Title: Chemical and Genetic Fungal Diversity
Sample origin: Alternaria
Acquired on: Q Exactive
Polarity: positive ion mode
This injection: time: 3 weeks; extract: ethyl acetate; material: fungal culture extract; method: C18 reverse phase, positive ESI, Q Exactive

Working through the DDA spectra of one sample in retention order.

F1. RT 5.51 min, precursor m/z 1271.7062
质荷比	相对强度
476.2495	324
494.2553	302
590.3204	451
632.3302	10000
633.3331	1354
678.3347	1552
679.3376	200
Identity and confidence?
No confident match or formula.

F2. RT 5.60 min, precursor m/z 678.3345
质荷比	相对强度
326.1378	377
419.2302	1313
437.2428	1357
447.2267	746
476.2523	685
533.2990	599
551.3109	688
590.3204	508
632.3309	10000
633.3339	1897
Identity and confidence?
Unknown.

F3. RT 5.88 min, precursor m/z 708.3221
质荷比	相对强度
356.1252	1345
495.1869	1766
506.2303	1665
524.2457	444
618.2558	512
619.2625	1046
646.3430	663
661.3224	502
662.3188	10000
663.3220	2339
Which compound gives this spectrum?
Formula C36H44F2N7O4P ([M+H]+), rings plus double bonds: 18. No structure assigned.
Fragment ions: 619.2625 C34H38F2N4O3P+ (C2H7N3O lost)

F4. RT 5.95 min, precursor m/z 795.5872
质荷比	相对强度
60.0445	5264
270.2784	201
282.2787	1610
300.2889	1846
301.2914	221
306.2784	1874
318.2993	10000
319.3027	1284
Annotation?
No confident match or formula.

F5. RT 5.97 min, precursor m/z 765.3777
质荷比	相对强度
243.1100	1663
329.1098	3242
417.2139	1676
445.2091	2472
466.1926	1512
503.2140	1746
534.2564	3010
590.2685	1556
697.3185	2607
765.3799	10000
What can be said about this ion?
Not annotated.

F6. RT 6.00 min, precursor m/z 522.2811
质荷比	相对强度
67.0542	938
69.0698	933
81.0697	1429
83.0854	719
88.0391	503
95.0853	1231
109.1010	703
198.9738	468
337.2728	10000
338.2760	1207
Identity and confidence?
Ion formula C24H45NO9P+; adduct and structure open. Estimated probability 0.99.
Fragment ions: 67.0542 C5H7+ | 69.0698 C5H9+ | 81.0697 C6H9+ | 83.0854 C6H11+ | 88.0391 C3H6NO2+ | 95.0853 C7H11+ | 109.1010 C8H13+ | 337.2728 C21H37O3+

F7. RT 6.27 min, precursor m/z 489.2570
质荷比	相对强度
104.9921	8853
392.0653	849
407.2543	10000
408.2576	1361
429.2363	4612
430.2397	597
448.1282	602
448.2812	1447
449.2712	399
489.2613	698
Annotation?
No confident match or formula.

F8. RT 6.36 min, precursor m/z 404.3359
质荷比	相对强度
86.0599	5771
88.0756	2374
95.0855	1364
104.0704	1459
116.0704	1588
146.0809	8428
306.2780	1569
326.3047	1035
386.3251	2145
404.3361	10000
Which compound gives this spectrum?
Ion formula C22H46NO5+; adduct and structure open. Estimated probability 0.98.
Fragment ions: 86.0599 C4H8NO+ | 88.0756 C4H10NO+ | 95.0855 C7H11+ | 104.0704 C4H10NO2+ | 116.0704 C5H10NO2+ | 146.0809 C6H12NO3+ | 306.2780 C20H36NO+ (C2H10O4 lost) | 326.3047 C20H40NO2+ (C2H6O3 lost) | 386.3251 C22H44NO4+ (H2O lost) | 404.3361 C22H46NO5+ precursor

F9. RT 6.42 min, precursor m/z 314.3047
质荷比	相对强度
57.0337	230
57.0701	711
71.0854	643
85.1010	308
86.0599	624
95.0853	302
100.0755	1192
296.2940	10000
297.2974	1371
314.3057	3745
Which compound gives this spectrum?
Ion C19H40NO2+, likely [M+H]+ of C19H39NO2; structure open. Estimated probability 0.88.
Fragment ions: 57.0701 C4H9+ | 71.0854 C5H11+ | 86.0599 C4H8NO+ | 100.0755 C5H10NO+ | 296.2940 C19H38NO+ (H2O lost) | 314.3057 C19H40NO2+ precursor

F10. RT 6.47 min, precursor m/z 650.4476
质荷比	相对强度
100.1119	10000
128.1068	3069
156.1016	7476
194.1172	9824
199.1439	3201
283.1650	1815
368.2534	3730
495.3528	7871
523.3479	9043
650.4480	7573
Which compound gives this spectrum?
Ion C34H60N5O7+, likely [M+H]+ of C34H59N5O7; structure open. Class: Peptidomimetics. Estimated probability 1.00.
Fragment ions: 100.1119 C6H14N+ | 128.1068 C7H14NO+ | 156.1016 C8H14NO2+ | 194.1172 C11H16NO2+ | 199.1439 C10H19N2O2+ | 283.1650 C14H23N2O4+ | 368.2534 C19H34N3O4+ | 495.3528 C26H47N4O5+ | 523.3479 C27H47N4O6+ | 650.4480 C34H60N5O7+ precursor

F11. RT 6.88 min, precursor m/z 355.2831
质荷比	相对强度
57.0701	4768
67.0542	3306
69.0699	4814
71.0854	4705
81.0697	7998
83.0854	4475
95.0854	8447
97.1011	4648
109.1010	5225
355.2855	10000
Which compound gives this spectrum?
Ion C21H39O4+, likely [M+H]+ of C21H38O4; structure open. Class: Fatty Acyls. Estimated probability 0.93.
Fragment ions: 57.0701 C4H9+ | 67.0542 C5H7+ | 69.0699 C5H9+ | 71.0854 C5H11+ | 81.0697 C6H9+ | 83.0854 C6H11+ | 95.0854 C7H11+ | 97.1011 C7H13+ | 109.1010 C8H13+ | 355.2855 C21H39O4+ precursor

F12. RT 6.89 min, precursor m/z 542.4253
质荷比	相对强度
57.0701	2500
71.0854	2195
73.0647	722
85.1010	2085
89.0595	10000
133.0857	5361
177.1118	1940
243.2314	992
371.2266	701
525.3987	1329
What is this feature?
Ion formula C27H60NO9+; adduct and structure open. Class: Organooxygen compounds. Estimated probability 1.00.
Fragment ions: 57.0701 C4H9+ | 71.0854 C5H11+ | 73.0647 C4H9O+ | 85.1010 C6H13+ | 89.0595 C4H9O2+ | 133.0857 C6H13O3+ | 177.1118 C8H17O4+ | 243.2314 C15H31O2+ | 371.2266 C16H35O9+ | 525.3987 C27H57O9+ (NH3 lost)

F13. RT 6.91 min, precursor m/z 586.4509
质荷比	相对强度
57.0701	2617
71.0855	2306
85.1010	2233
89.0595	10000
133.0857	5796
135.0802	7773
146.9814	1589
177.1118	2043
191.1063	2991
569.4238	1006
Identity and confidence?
Ion formula C29H64NO10+; adduct and structure open. Class: Organooxygen compounds. Estimated probability 1.00.
Fragment ions: 57.0701 C4H9+ | 71.0855 C5H11+ | 85.1010 C6H13+ | 89.0595 C4H9O2+ | 133.0857 C6H13O3+ | 135.0802 C9H11O+ | 177.1118 C8H17O4+ | 191.1063 C12H15O2+ | 569.4238 C29H61O10+ (NH3 lost)

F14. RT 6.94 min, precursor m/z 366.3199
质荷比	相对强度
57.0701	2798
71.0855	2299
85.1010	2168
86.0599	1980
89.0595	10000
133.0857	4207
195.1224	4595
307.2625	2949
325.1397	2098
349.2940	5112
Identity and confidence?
Ion C19H44NO5+, likely [M+NH4]+ of C19H40O5; structure open. Class: Organooxygen compounds. Estimated probability 0.96.
Fragment ions: 57.0701 C4H9+ | 71.0855 C5H11+ | 85.1010 C6H13+ | 195.1224 C8H19O5+ | 349.2940 C19H41O5+ (NH3 lost)
Chance of each structure for C19H40O5 [M+NH4]+: 2-[2-[2-(2-undecoxyethoxy)ethoxy]ethoxy]ethanol, CCCCCCCCCCCOCCOCCOCCOCCO (50%) | 2-[2-[2-[2-(9-methyldecoxy)ethoxy]ethoxy]ethoxy]ethanol, CC(C)CCCCCCCCOCCOCCOCCOCCO (4%) | not listed (46%)

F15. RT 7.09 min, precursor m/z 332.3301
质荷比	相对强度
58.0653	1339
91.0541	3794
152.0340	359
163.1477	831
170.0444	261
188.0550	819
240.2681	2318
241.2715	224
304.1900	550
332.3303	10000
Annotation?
[M]+ of C23H42N: Benzyl-dimethyl-tetradecylammonium, CCCCCCCCCCCCCC[N+](C)(C)Cc1ccccc1, or an isomer much like it. Class: Benzene and substituted derivatives. Estimated probability 0.91.
Fragment ions: 58.0653 C3H8N+ | 91.0541 C7H7+ | 163.1477 C12H19+ | 240.2681 C16H34N+ (C7H8 lost) | 332.3303 C23H42N+ precursor
Chance of each structure for C23H42N [M]+: Benzyl-dimethyl-tetradecylammonium, CCCCCCCCCCCCCC[N+](C)(C)Cc1ccccc1 (91%) | not listed (9%)

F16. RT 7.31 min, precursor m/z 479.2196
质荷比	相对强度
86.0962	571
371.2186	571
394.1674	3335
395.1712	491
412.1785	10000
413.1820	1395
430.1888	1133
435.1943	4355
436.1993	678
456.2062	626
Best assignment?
No confident match or formula.

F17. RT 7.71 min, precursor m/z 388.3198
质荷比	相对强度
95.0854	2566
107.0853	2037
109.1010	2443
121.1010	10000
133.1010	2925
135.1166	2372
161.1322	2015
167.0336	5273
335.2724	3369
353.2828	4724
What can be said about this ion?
Ion C25H42NO2+, likely [M+NH4]+ of C25H38O2; structure open. Estimated probability 0.97.
Fragment ions: 95.0854 C7H11+ | 107.0853 C8H11+ | 109.1010 C8H13+ | 121.1010 C9H13+ | 133.1010 C10H13+ | 135.1166 C10H15+ | 161.1322 C12H17+ | 335.2724 C25H35+ (2 H2O + NH3 lost) | 353.2828 C25H37O+ (H2O + NH3 lost)

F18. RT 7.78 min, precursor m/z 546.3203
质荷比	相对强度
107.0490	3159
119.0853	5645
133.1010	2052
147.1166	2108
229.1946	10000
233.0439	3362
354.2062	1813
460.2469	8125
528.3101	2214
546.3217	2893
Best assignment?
Ion C34H44NO5+, likely [M+H]+ of C34H43NO5; structure open. Estimated probability 0.91.
Fragment ions: 107.0490 C7H7O+ | 119.0853 C9H11+ | 133.1010 C10H13+ | 147.1166 C11H15+ | 229.1946 C17H25+ | 233.0439 C12H9O5+ | 354.2062 C22H28NO3+ | 460.2469 C29H34NO4+ (C5H10O lost) | 528.3101 C34H42NO4+ (H2O lost) | 546.3217 C34H44NO5+ precursor

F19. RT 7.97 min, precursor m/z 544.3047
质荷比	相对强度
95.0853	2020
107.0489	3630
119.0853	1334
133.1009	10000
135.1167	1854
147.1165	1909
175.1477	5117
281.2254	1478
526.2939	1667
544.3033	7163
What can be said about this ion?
Ion formula C34H42NO5+; adduct and structure open. Estimated probability 0.96.
Fragment ions: 95.0853 C7H11+ | 107.0489 C7H7O+ | 119.0853 C9H11+ | 133.1009 C10H13+ | 135.1167 C10H15+ | 147.1165 C11H15+ | 175.1477 C13H19+ | 281.2254 C21H29+ | 526.2939 C34H40NO4+ (H2O lost) | 544.3033 C34H42NO5+ precursor

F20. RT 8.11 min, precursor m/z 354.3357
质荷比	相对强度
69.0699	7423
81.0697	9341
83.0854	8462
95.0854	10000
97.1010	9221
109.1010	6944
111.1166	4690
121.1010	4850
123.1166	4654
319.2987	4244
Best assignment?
Ion formula C22H44NO2+; adduct and structure open. Estimated probability 1.00.
Fragment ions: 69.0699 C5H9+ | 81.0697 C6H9+ | 83.0854 C6H11+ | 95.0854 C7H11+ | 97.1010 C7H13+ | 109.1010 C8H13+ | 111.1166 C8H15+ | 121.1010 C9H13+ | 123.1166 C9H15+ | 319.2987 C22H39O+ (H2O + NH3 lost)

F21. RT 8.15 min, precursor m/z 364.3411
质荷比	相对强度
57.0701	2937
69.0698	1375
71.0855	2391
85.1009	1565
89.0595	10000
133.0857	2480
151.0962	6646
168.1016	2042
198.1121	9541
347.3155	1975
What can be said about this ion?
Ion C20H46NO4+, likely [M+NH4]+ of C20H42O4; structure open. Estimated probability 0.94.
Fragment ions: 57.0701 C4H9+ | 69.0698 C5H9+ | 71.0855 C5H11+ | 85.1009 C6H13+ | 151.0962 C6H15O4+ | 347.3155 C20H43O4+ (NH3 lost)
Chance of each structure for C20H42O4 [M+NH4]+: 2-[2-(2-tetradecoxyethoxy)ethoxy]ethanol, CCCCCCCCCCCCCCOCCOCCOCCO (44%) | not listed (56%)

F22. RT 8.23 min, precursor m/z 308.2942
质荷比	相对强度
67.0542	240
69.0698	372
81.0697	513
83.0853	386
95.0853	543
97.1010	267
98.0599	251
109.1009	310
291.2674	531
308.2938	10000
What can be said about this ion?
Ion formula C20H38NO+; adduct and structure open. May be an in-source fragment. Estimated probability 1.00.
Fragment ions: 67.0542 C5H7+ | 69.0698 C5H9+ | 81.0697 C6H9+ | 83.0853 C6H11+ | 95.0853 C7H11+ | 97.1010 C7H13+ | 98.0599 C5H8NO+ | 109.1009 C8H13+ | 291.2674 C20H35O+ (NH3 lost) | 308.2938 C20H38NO+ precursor

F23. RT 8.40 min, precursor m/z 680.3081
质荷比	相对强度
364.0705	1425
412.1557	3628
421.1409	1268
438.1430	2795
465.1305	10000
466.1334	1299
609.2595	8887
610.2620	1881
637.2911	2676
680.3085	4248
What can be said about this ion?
No annotation.

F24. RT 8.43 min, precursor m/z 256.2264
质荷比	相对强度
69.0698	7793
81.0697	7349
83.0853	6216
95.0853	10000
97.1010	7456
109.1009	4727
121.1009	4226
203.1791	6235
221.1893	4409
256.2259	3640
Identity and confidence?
Ion formula C15H30NO2+; adduct and structure open. Estimated probability 1.00.
Fragment ions: 69.0698 C5H9+ | 81.0697 C6H9+ | 83.0853 C6H11+ | 95.0853 C7H11+ | 97.1010 C7H13+ | 109.1009 C8H13+ | 121.1009 C9H13+ | 203.1791 C15H23+ (2 H2O + NH3 lost) | 221.1893 C15H25O+ (H2O + NH3 lost) | 256.2259 C15H30NO2+ precursor

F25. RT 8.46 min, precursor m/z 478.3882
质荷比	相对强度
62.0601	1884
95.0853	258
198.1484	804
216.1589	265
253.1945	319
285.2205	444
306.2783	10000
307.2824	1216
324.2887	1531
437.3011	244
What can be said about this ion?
Ion formula C29H52NO4+; adduct and structure open. Estimated probability 0.95.
Fragment ions: 62.0601 C2H8NO+ | 198.1484 C11H20NO2+ | 306.2783 C20H36NO+ | 324.2887 C20H38NO2+

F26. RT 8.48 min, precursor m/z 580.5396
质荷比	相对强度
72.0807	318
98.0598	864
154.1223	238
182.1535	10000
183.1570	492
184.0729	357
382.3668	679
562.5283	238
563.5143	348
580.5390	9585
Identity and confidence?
C35H70N3O3+ fits the precursor and fragments; [M+H]+ of C35H69N3O3. Structure not assigned.
Fragment ions: 98.0598 C5H8NO+ | 182.1535 C11H20NO+ | 382.3668 C24H48NO2+ | 580.5390 C35H70N3O3+ precursor

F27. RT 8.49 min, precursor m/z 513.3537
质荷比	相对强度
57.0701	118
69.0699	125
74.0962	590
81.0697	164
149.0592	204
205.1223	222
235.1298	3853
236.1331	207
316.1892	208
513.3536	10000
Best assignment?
Ion formula C30H50NaO5+; adduct and structure open. This ion alone may not settle the call. Estimated probability 0.91.
Fragment ions: 81.0697 C6H9+ | 149.0592 C9H9O2+ | 205.1223 C13H17O2+ | 235.1298 C12H20NaO3+ | 513.3536 C30H50NaO5+ precursor

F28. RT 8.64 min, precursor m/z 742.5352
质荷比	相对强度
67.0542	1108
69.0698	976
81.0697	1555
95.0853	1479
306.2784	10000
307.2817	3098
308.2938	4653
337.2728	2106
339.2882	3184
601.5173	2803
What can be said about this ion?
Ion C41H77NO8P+, likely [M+H]+ of C41H76NO8P; structure open. Estimated probability 0.98.
Fragment ions: 67.0542 C5H7+ | 69.0698 C5H9+ | 81.0697 C6H9+ | 95.0853 C7H11+ | 306.2784 C20H36NO+ | 308.2938 C20H38NO+ | 337.2728 C21H37O3+ | 339.2882 C21H39O3+ | 601.5173 C39H69O4+

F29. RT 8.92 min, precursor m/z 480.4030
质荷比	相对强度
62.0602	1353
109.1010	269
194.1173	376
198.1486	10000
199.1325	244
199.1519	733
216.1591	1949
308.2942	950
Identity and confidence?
Tentative composition C29H54NO4+. Estimated probability 0.84.
Fragment ions: 62.0602 C2H8NO+ | 198.1486 C11H20NO2+ | 216.1591 C11H22NO3+ | 308.2942 C20H38NO+

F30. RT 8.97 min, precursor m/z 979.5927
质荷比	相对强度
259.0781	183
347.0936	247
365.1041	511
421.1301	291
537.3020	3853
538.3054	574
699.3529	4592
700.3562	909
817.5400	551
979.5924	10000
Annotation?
No confident match or formula.

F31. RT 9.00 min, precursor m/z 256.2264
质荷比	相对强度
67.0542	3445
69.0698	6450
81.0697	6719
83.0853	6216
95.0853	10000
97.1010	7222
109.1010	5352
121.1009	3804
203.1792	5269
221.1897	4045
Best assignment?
Ion formula C15H30NO2+; adduct and structure open. Estimated probability 1.00.
Fragment ions: 67.0542 C5H7+ | 69.0698 C5H9+ | 81.0697 C6H9+ | 83.0853 C6H11+ | 95.0853 C7H11+ | 97.1010 C7H13+ | 109.1010 C8H13+ | 121.1009 C9H13+ | 203.1792 C15H23+ (2 H2O + NH3 lost) | 221.1897 C15H25O+ (H2O + NH3 lost)

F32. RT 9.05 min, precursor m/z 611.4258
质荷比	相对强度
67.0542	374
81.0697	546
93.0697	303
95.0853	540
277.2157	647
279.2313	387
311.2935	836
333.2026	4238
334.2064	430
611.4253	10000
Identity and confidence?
Ion formula C36H60NaO6+; adduct and structure open. This ion alone may not settle the call. Estimated probability 0.93.
Fragment ions: 67.0542 C5H7+ | 81.0697 C6H9+ | 93.0697 C7H9+ | 95.0853 C7H11+ | 277.2157 C18H29O2+ | 279.2313 C18H31O2+ | 311.2935 C20H39O2+ | 333.2026 C18H30NaO4+ | 611.4253 C36H60NaO6+ precursor

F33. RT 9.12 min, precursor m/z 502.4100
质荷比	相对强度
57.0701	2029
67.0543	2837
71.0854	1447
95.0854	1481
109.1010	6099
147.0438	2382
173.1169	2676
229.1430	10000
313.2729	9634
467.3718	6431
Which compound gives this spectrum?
Tentative composition C28H56NO6+.
Fragment ions: 57.0701 C4H9+ | 67.0543 C5H7+ | 71.0854 C5H11+ | 95.0854 C7H11+ | 109.1010 C8H13+ | 147.0438 C9H7O2+ | 173.1169 C9H17O3+ | 229.1430 C12H21O4+ | 313.2729 C19H37O3+ | 467.3718 C28H51O5+ (H2O + NH3 lost)

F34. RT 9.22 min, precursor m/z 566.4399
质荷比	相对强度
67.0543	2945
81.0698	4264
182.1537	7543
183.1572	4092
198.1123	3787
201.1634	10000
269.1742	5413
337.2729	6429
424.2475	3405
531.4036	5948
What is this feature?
Ion formula C33H60NO6+; adduct and structure open. Estimated probability 0.98.
Fragment ions: 67.0543 C5H7+ | 81.0698 C6H9+ | 182.1537 C11H20NO+ | 198.1123 C10H16NO3+ | 201.1634 C15H21+ | 269.1742 C15H25O4+ | 337.2729 C21H37O3+ | 531.4036 C33H55O5+ (H2O + NH3 lost)

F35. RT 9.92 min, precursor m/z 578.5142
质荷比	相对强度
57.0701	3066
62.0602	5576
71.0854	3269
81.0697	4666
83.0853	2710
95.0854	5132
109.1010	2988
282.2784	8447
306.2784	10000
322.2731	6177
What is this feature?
The ion is best explained as C36H68NO4+.
Fragment ions: 57.0701 C4H9+ | 62.0602 C2H8NO+ | 71.0854 C5H11+ | 81.0697 C6H9+ | 83.0853 C6H11+ | 95.0854 C7H11+ | 109.1010 C8H13+ | 282.2784 C18H36NO+ | 306.2784 C20H36NO+ | 322.2731 C20H36NO2+

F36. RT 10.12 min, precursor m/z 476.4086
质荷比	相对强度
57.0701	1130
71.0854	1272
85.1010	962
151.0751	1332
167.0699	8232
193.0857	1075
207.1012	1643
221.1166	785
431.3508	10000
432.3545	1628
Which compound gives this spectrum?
Level 4: C30H53NO3 | [M+H]+.
Fragment ions: 57.0701 C4H9+ | 71.0854 C5H11+ | 85.1010 C6H13+ | 151.0751 C9H11O2+ | 167.0699 C9H11O3+ | 193.0857 C11H13O3+ | 207.1012 C12H15O3+ | 221.1166 C13H17O3+ | 431.3508 C28H47O3+ (C2H7N lost)

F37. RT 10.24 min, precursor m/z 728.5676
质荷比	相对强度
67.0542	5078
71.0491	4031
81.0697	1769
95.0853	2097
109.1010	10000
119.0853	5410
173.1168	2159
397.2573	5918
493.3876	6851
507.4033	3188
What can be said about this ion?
Ion C41H78NO9+, likely [M+NH4]+ of C41H74O9; structure open. Estimated probability 0.98.
Fragment ions: 67.0542 C5H7+ | 71.0491 C4H7O+ | 81.0697 C6H9+ | 95.0853 C7H11+ | 109.1010 C8H13+ | 119.0853 C9H11+ | 173.1168 C9H17O3+ | 397.2573 C22H37O6+ | 493.3876 C30H53O5+ | 507.4033 C31H55O5+

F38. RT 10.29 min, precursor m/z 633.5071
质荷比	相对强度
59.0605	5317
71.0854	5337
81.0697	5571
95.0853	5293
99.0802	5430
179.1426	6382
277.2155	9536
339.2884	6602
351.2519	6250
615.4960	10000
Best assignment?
Ion formula C39H69O6+; adduct and structure open. Class: Glycerolipids. Estimated probability 0.94.
Fragment ions: 71.0854 C5H11+ | 81.0697 C6H9+ | 95.0853 C7H11+ | 99.0802 C6H11O+ | 179.1426 C12H19O+ | 277.2155 C18H29O2+ | 339.2884 C21H39O3+ | 351.2519 C21H35O4+ | 615.4960 C39H67O5+ (H2O lost)
